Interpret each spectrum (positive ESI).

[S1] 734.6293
strong (>30%): 491.4086 [C31H55O4+] 519.4406 [C33H59O4+] 734.6283 [C45H84NO6+ (precursor)]
medium (5-30%): 283.2271 [C17H31O3+] 463.3785 [C29H51O4+] 493.4244 [C31H57O4+] 517.4254 [C33H57O4+]
weak (<5%): 209.1894 311.2584 717.6013 [C45H81O6+ loss of NH3]
Annotation?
[M+NH4]+ of TG 42:3, C45H80O6 (rule-based lipid annotation). tR 9.0 min.

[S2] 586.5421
strong (>30%): 313.2737 [C19H37O3+] 551.5034 [C35H67O4+ loss of H2O + NH3]
medium (5-30%): 569.5156 [C35H69O5+ loss of NH3] 586.5406 [C35H72NO5+ (precursor)]
What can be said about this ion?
Fragments are those of a diacylglycerol. Mass fits DG 16:0_16:0, C35H68O5, as [M+NH4]+. tR 7.9 min.

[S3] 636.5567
strong (>30%): 337.2735 [C21H37O3+] 339.2889 [C21H39O3+] 601.5184 [C39H69O4+ loss of H2O + NH3] 619.5293 [C39H71O5+ loss of NH3]
medium (5-30%): 263.2373 [C18H31O+] 636.5557 [C39H74NO5+ (precursor)]
weak (<5%): 245.2270 265.2527
Best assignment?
Lipid: DG 18:1_18:2 (C39H70O5, [M+NH4]+). tR 7.6 min.

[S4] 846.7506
strong (>30%): 575.5013 [C37H67O4+] 846.7466 [C53H100NO6+ (precursor)]
medium (5-30%): 547.4728 [C35H63O4+] 577.5087
weak (<5%): 88.1128 573.4847 [C37H65O4+] 576.4967 [C36H66NO4+] 599.4984 603.5396 759.5704 786.6097 811.6854 829.7059 844.0954
What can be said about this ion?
triacylglycerol; TG 50:3; C53H96O6; [M+NH4]+. tR 8.6 min.

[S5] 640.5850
strong (>30%): 339.2884 [C21H39O3+] 341.3042 [C21H41O3+] 605.5486 [C39H73O4+ loss of H2O + NH3] 640.5866 [C39H78NO5+ (precursor)]
medium (5-30%): 623.5596 [C39H75O5+ loss of NH3]
weak (<5%): 313.2758 622.6050
What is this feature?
DG 18:0_18:1, C39H74O5, [M+NH4]+; diacylglycerol by its class-specific fragments. tR 8.4 min.

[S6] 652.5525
strong (>30%): 353.2686 [C21H37O4+] 381.3000 [C23H41O4+] 575.5037 [C37H67O4+ loss of C2H7NO2] 652.5505 [C39H74NO6+ (precursor)]
medium (5-30%): 237.2217 [C16H29O+] 265.2526 [C18H33O+] 355.2845 [C21H39O4+] 379.2848 [C23H39O4+] 635.5248 [C39H71O6+ loss of NH3]
weak (<5%): 547.4716
Identity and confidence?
Ion C39H74NO6+, likely [M+NH4]+ of C39H70O6; structure open. Class: Glycerolipids. tR 8.0 min.

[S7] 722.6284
strong (>30%): 479.4097 [C30H55O4+] 722.6283 [C44H84NO6+ (precursor)]
medium (5-30%): 451.3797 [C28H51O4+] 491.4086 [C31H55O4+] 505.4241 [C32H57O4+] 519.4410 [C33H59O4+] 547.4707 [C35H63O4+]
weak (<5%): 397.2742 [C26H37O3+] 398.2732 465.3949 [C29H53O4+] 466.4632 493.4252 [C31H57O4+] 507.4446 575.5085 704.7059 705.5007 705.5919 705.6238
Best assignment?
[M+NH4]+ of TG 41:2, C44H80O6 (rule-based lipid annotation). tR 9.0 min.

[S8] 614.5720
strong (>30%): 313.2731 [C19H37O3+] 341.3044 [C21H41O3+] 579.5345 [C37H71O4+ loss of H2O + NH3] 614.5715 [C37H76NO5+ (precursor)]
medium (5-30%): 327.2871 [C20H39O3+] 597.5435 [C37H73O5+ loss of NH3]
Best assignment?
Head-group and chain ions give diacylglycerol: DG 16:0_18:0, C37H72O5, [M+NH4]+. tR 8.4 min.

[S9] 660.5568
strong (>30%): 339.2899 [C21H39O3+] 643.5297 [C41H71O5+ loss of NH3] 660.5551 [C41H74NO5+ (precursor)]
medium (5-30%): 203.1794 [C15H23+] 269.2269 [C20H29+] 287.2375 [C20H31O+] 361.2740 [C23H37O3+] 625.5187 [C41H69O4+ loss of H2O + NH3]
What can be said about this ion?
Head-group and chain ions give diacylglycerol: DG 18:1_20:4, C41H70O5, [M+NH4]+. Double-bond positions are not determined. tR 7.6 min.

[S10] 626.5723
strong (>30%): 327.2887 [C20H39O3+] 339.2889 [C21H39O3+] 591.5337 [C38H71O4+ loss of H2O + NH3] 626.5698 [C38H76NO5+ (precursor)]
medium (5-30%): 355.3234 609.5433 [C38H73O5+ loss of NH3]
weak (<5%): 311.2559 [C19H35O3+]
Annotation?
Level 3: DG 17:0_18:1 | C38H72O5 | [M+NH4]+. Double-bond positions are not determined. tR 8.1 min.

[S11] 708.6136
strong (>30%): 465.3933 [C29H53O4+] 491.4099 [C31H55O4+] 708.6132 [C43H82NO6+ (precursor)]
medium (5-30%): 437.3621 [C27H49O4+] 493.4247 [C31H57O4+] 519.4396 [C33H59O4+] 547.4715 [C35H63O4+]
weak (<5%): 409.3313 [C25H45O4+] 575.5048 691.5870
Identity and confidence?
Level 3: TG 40:2 | C43H78O6 | [M+NH4]+. tR 8.8 min.

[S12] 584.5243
strong (>30%): 311.2580 [C19H35O3+] 313.2737 [C19H37O3+] 549.4872 [C35H65O4+ loss of H2O + NH3]
medium (5-30%): 285.2424 [C17H33O3+] 339.2898 [C21H39O3+] 567.4991 [C35H67O5+ loss of NH3] 584.5249 [C35H70NO5+ (precursor)]
Best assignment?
Fragments are those of a diacylglycerol. Mass fits DG 16:0_16:1, C35H66O5, as [M+NH4]+. tR 7.4 min.

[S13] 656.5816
strong (>30%): 383.3156 [C23H43O4+] 439.3766 [C27H51O4+] 656.5816 [C39H78NO6+ (precursor)]
medium (5-30%): 411.3479 [C25H47O4+] 467.4073 [C29H55O4+] 495.4383 [C31H59O4+] 523.4713 [C33H63O4+]
weak (<5%): 155.1432 183.1749 309.0453 355.2876 551.5051 591.3699 621.5679
Which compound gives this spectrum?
triacylglycerol; TG 36:0; C39H74O6; [M+NH4]+. tR 8.7 min.

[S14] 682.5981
strong (>30%): 381.2997 [C23H41O4+] 383.3148 [C23H43O4+] 682.5985 [C41H80NO6+ (precursor)]
medium (5-30%): 353.2682 [C21H37O4+] 409.3307 [C25H45O4+] 411.3455 [C25H47O4+] 577.5164 [C37H69O4+] 605.5510 [C39H73O4+ loss of C2H7NO2] 665.4595
weak (<5%): 265.2512 [C18H33O+] 439.3784 [C27H51O4+] 465.3872 497.2729 549.4876 609.3932 664.6627 665.5670 [C41H77O6+ loss of NH3]
What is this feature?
[M+NH4]+ of TG 38:1, C41H76O6 (rule-based lipid annotation). tR 8.9 min.

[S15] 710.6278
strong (>30%): 439.3789 [C27H51O4+] 493.4254 [C31H57O4+] 710.6283 [C43H84NO6+ (precursor)]
medium (5-30%): 465.3938 [C29H53O4+] 467.4099 [C29H55O4+] 521.4547 [C33H61O4+]
Annotation?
Lipid: TG 40:1 (C43H80O6, [M+NH4]+). tR 9.1 min.

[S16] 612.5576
strong (>30%): 313.2722 [C19H37O3+] 339.2881 [C21H39O3+] 577.5170 [C37H69O4+ loss of H2O + NH3]
medium (5-30%): 311.2578 [C19H35O3+] 341.3044 [C21H41O3+] 595.5286 [C37H71O5+ loss of NH3] 612.5548 [C37H74NO5+ (precursor)]
weak (<5%): 239.2365 265.2520
Annotation?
Lipid: DG 16:0_18:1 (C37H70O5, [M+NH4]+). tR 8.0 min.

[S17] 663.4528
strong (>30%): 495.2672 [C30H40O4P+] 551.3304 [C34H48O4P+] 607.3924 [C38H56O4P+ loss of C4H8] 663.4550 [C42H64O4P+ (precursor)]
medium (5-30%): 439.2042 [C26H32O4P+]
weak (<5%): 327.0784 383.1394 [C22H24O4P+]
What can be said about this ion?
C42H63O4P, seen as [M+H]+. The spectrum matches Tris(2,4-di-tert-butylphenyl)phosphate, CC(C)(C)c1ccc(OP(=O)(Oc2ccc(C(C)(C)C)cc2C(C)(C)C)Oc2ccc(C(C)(C)C)cc2C(C)(C)C)c(C(C)(C)C)c1 (MSI level 2). Belongs to Organic acids and derivatives > Organic phosphoric acids and derivatives. tR 7.8 min.

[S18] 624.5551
strong (>30%): 325.2730 [C20H37O3+] 339.2867 [C21H39O3+] 589.5183 [C38H69O4+ loss of H2O + NH3] 624.5531 [C38H74NO5+ (precursor)]
medium (5-30%): 327.2882 [C20H39O3+] 337.2737 [C21H37O3+] 607.5292 [C38H71O5+ loss of NH3]
Annotation?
DG 35:2, C38H70O5, [M+NH4]+; diacylglycerol by its class-specific fragments. tR 7.9 min.

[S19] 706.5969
strong (>30%): 463.3773 [C29H51O4+] 491.4085 [C31H55O4+] 706.5984 [C43H80NO6+ (precursor)]
medium (5-30%): 435.3451 [C27H47O4+] 465.3905 [C29H53O4+] 547.4705 [C35H63O4+]
weak (<5%): 209.1891 257.2090 283.2267 [C17H31O3+] 311.2597 407.3148 [C25H43O4+] 409.3303 [C25H45O4+] 489.3944 [C31H53O4+] 519.4432 [C33H59O4+] 565.5542 [C37H73O3+] 575.5023 [C37H67O4+] 601.5225 689.5776
Annotation?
Lipid: TG 40:3 (C43H76O6, [M+NH4]+). tR 8.6 min.

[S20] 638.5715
strong (>30%): 339.2891 [C21H39O3+] 603.5336 [C39H71O4+ loss of H2O + NH3]
medium (5-30%): 265.2529 [C18H33O+] 621.5444 [C39H73O5+ loss of NH3] 638.5710 [C39H76NO5+ (precursor)]
weak (<5%): 247.2425
What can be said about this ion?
Lipid: DG 18:1_18:1 (C39H72O5, [M+NH4]+). Double-bond positions are not determined. tR 8.0 min.

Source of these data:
Method: QTOF positive mode
Run type: pooled QC
Dataset: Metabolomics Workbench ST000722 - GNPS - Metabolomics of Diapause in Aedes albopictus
Tags: Metabolomics Workbench, ST000722, MS analysis
MassIVE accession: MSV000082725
